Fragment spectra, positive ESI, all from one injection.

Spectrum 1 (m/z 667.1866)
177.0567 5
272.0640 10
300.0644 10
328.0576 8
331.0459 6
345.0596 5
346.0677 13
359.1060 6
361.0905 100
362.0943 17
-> Composition C30H35O17+; not identified further. Estimated probability 0.96. RT 3.5 min.
Peak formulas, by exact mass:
- 331.0459 = C16H11O8+
- 345.0596 = C17H13O8+
- 359.1060 = C26H15O2+
- 361.0905 = C18H17O8+
Structure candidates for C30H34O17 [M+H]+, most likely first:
- COc1cc(-c2cc(=O)c3c(O)c(OC)c(OC4OC(COC(=O)CC(C)(O)CC(=O)O)C(O)C(O)C4O)cc3o2)cc(OC)c1O (in silico) 0.05
- Sudachiin B, COc1cc(-c2cc(=O)c3c(O)c(OC)c(O)c(OC)c3o2)ccc1OC1OC(COC(=O)CC(C)(O)COC=O)C(O)C(O)C1O 0.05
- Sudachiin C, COc1cc(-c2cc(=O)c3c(O)c(OC)c(OC4OC(COC(=O)CC(C)(O)COC=O)C(O)C(O)C4O)c(OC)c3o2)ccc1O 0.04
- COc1cc(-c2cc(=O)c3c(O)c(OC)c(OC(=O)CC(C)(O)CC(=O)O)c(OC)c3o2)ccc1OC1OC(CO)C(O)C(O)C1O 0.03
- COc1cc(-c2cc(=O)c3c(O)c(OC)c(OC4OC(COC(=O)CC(C)(O)CC(=O)O)C(O)C(O)C4O)c(OC)c3o2)ccc1O 0.03
- none of these 0.80

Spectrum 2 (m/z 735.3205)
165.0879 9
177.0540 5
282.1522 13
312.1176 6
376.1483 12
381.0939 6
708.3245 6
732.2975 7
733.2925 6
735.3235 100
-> C37H44N8NaO7+; most likely C37H44N8O7 as [M+Na]+. No structure assigned. Likely class: Carboxylic acids and derivatives. Another ion of the same compound would help confirm this. Estimated probability 0.91. RT 3.9 min.
Peak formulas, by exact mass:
- 177.0540 = C10H9O3+
- 735.3235 = precursor

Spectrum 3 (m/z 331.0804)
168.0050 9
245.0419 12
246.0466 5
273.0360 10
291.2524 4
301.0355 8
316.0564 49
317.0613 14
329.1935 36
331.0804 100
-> Composition C17H15O7+; not identified further. Likely class: Flavonoids. Estimated probability 1.00. RT 4.2 min.
Peak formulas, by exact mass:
- 245.0419 = C13H9O5+ (C4H6O2 lost)
- 301.0355 = C15H9O7+ (C2H6 lost)
- 331.0804 = precursor

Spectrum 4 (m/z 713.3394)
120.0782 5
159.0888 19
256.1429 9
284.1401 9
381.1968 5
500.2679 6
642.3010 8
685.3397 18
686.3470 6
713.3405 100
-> C37H45N8O7+; most likely C37H44N8O7 as [M+H]+. No structure assigned. Likely class: Carboxylic acids and derivatives. Estimated probability 0.94. RT 3.9 min.
Peak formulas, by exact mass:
- 256.1429 = C15H18N3O+
- 642.3010 = C34H40N7O6+ (C3H5NO lost)
- 685.3397 = C36H45N8O6+ (CO lost)
- 713.3405 = precursor
Structure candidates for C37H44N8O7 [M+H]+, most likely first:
- CC1NC(=O)CNC(=O)CNC(=O)C(Cc2ccccc2)NC(=O)C(Cc2c[nH]c3ccccc23)NC(=O)C2CCCN2C(=O)C2CCCN2C1=O (in silico) 0.21
- none of these 0.79

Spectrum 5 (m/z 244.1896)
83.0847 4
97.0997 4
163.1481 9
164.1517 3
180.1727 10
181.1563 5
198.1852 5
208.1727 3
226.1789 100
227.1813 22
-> C13H26NO3+; most likely C13H25NO3 as [M+H]+. No structure assigned. Likely class: Fatty Acyls. Estimated probability 0.94. RT 4.2 min.
Peak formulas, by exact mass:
- 163.1481 = C12H19+ (CH7NO3 lost)
- 180.1727 = C12H22N+ (CH2O2 + H2O lost)
- 198.1852 = C12H24NO+ (CH2O2 lost)
- 226.1789 = C13H24NO2+ (H2O lost)
Structure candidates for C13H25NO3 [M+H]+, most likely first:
- 13-amino-13-oxotridecanoic acid, NC(=O)CCCCCCCCCCCC(=O)O (in silico) 0.21
- none of these 0.79

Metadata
Organism or sample type: Citrus sinensis
Instrument: maXis 4G
Strain: Valencia orange
Extract: ethanol
Material: leaf
Study: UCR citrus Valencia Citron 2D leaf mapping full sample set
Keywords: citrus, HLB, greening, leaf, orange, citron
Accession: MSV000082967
